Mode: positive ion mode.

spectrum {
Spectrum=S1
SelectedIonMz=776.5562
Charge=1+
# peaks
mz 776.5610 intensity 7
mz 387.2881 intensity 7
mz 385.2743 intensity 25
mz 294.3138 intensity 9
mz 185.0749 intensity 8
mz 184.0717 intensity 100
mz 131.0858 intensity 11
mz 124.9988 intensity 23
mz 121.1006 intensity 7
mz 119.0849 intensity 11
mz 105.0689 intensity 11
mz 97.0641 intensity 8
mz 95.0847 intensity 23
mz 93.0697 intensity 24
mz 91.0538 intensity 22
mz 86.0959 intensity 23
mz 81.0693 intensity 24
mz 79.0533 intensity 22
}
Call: Composition C45H79NO7P+; not identified further. Class: Glycerophospholipids. Confidence 0.98. RT = 8.4 min.
Peak assignments: 79.0533 C6H7+ | 81.0693 C6H9+ | 86.0959 C5H12N+ | 91.0538 C7H7+ | 93.0697 C7H9+ | 95.0847 C7H11+ | 97.0641 C6H9O+ | 105.0689 C8H9+ | 119.0849 C9H11+ | 121.1006 C9H13+ | 131.0858 C10H11+ | 294.3138 C20H40N+ | 387.2881 C25H39O3+ | 776.5610 C45H79NO7P+ (precursor)

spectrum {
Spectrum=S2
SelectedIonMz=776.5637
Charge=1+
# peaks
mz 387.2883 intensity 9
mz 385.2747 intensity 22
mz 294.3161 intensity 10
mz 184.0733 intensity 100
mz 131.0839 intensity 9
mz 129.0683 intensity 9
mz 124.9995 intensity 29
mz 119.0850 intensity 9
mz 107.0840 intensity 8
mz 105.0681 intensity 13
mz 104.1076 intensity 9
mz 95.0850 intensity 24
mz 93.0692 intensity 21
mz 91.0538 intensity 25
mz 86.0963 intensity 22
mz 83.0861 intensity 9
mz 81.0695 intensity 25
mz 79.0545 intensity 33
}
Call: Composition C45H79NO7P+; not identified further. Confidence 0.98. RT = 8.4 min.
Peak assignments: 79.0545 C6H7+ | 81.0695 C6H9+ | 83.0861 C6H11+ | 86.0963 C5H12N+ | 91.0538 C7H7+ | 93.0692 C7H9+ | 95.0850 C7H11+ | 104.1076 C5H14NO+ | 107.0840 C8H11+ | 119.0850 C9H11+ | 129.0683 C10H9+ | 131.0839 C10H11+ | 294.3161 C20H40N+ | 387.2883 C25H39O3+

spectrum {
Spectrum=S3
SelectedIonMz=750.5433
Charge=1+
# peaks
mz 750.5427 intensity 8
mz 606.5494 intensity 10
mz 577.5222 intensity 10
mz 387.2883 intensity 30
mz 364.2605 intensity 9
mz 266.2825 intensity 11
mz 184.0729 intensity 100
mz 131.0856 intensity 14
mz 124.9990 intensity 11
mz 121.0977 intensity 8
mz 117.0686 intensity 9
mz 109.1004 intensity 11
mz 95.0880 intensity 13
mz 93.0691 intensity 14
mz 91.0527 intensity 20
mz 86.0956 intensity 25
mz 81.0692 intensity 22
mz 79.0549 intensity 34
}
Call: Tentative composition C43H77NO7P+. Class: Glycerophospholipids. Confidence 0.80. RT = 8.4 min.
Peak assignments: 79.0549 C6H7+ | 81.0692 C6H9+ | 86.0956 C5H12N+ | 91.0527 C7H7+ | 93.0691 C7H9+ | 109.1004 C8H13+ | 117.0686 C9H9+ | 131.0856 C10H11+ | 266.2825 C18H36N+ | 387.2883 C25H39O3+ | 750.5427 C43H77NO7P+ (precursor)

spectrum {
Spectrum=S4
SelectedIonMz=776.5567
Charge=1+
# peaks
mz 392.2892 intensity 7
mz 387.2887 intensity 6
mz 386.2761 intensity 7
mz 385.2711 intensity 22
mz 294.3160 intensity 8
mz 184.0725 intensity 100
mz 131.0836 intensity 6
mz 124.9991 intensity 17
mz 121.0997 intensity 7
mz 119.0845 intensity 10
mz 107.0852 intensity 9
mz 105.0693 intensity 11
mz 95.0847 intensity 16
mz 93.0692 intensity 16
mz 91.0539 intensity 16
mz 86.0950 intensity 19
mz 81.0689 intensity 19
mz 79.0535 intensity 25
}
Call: Composition C45H79NO7P+; not identified further. Class: Glycerophospholipids. Confidence 1.00. RT = 8.5 min.
Peak assignments: 79.0535 C6H7+ | 81.0689 C6H9+ | 86.0950 C5H12N+ | 91.0539 C7H7+ | 93.0692 C7H9+ | 95.0847 C7H11+ | 105.0693 C8H9+ | 107.0852 C8H11+ | 119.0845 C9H11+ | 121.0997 C9H13+ | 131.0836 C10H11+ | 294.3160 C20H40N+ | 387.2887 C25H39O3+ | 392.2892 C20H43NO4P+

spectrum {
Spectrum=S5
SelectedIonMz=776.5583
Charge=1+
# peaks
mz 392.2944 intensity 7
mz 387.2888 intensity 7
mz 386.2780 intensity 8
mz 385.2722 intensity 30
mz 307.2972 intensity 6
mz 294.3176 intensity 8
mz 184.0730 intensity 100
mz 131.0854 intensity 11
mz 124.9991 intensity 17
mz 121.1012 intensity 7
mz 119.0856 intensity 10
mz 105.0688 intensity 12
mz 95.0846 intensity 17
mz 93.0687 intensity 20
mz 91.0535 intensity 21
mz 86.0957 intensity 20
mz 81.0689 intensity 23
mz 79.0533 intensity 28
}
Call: Composition C45H79NO7P+; not identified further. Confidence 1.00. RT = 8.6 min.
Peak assignments: 79.0533 C6H7+ | 81.0689 C6H9+ | 86.0957 C5H12N+ | 91.0535 C7H7+ | 93.0687 C7H9+ | 95.0846 C7H11+ | 105.0688 C8H9+ | 119.0856 C9H11+ | 121.1012 C9H13+ | 131.0854 C10H11+ | 307.2972 C21H39O+ | 387.2888 C25H39O3+ | 392.2944 C27H38NO+

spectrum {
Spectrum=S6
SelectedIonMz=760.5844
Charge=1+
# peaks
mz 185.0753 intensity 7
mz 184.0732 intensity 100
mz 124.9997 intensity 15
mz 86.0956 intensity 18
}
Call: Level 3: PC 34:1 | C42H82NO8P | [M+H]+. RT = 8.6 min.
Peak assignments: 86.0956 C5H12N+

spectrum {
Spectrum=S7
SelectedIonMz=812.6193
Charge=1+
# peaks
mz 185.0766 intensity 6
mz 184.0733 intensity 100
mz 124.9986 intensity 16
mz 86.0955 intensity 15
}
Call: Level 3: PC 38:3 | C46H86NO8P | [M+H]+. RT = 8.6 min.
Peak assignments: 86.0955 C5H12N+

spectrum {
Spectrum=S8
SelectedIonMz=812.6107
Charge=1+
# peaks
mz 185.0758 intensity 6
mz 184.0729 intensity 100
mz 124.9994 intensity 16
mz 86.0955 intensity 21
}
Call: Level 3: PC 38:3 | C46H86NO8P | [M+H]+. RT = 8.6 min.
Peak assignments: 86.0955 C5H12N+

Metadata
Species: Mus musculus
Instrument: maXis
Health: uninfected control
Material: heart tissue
Project: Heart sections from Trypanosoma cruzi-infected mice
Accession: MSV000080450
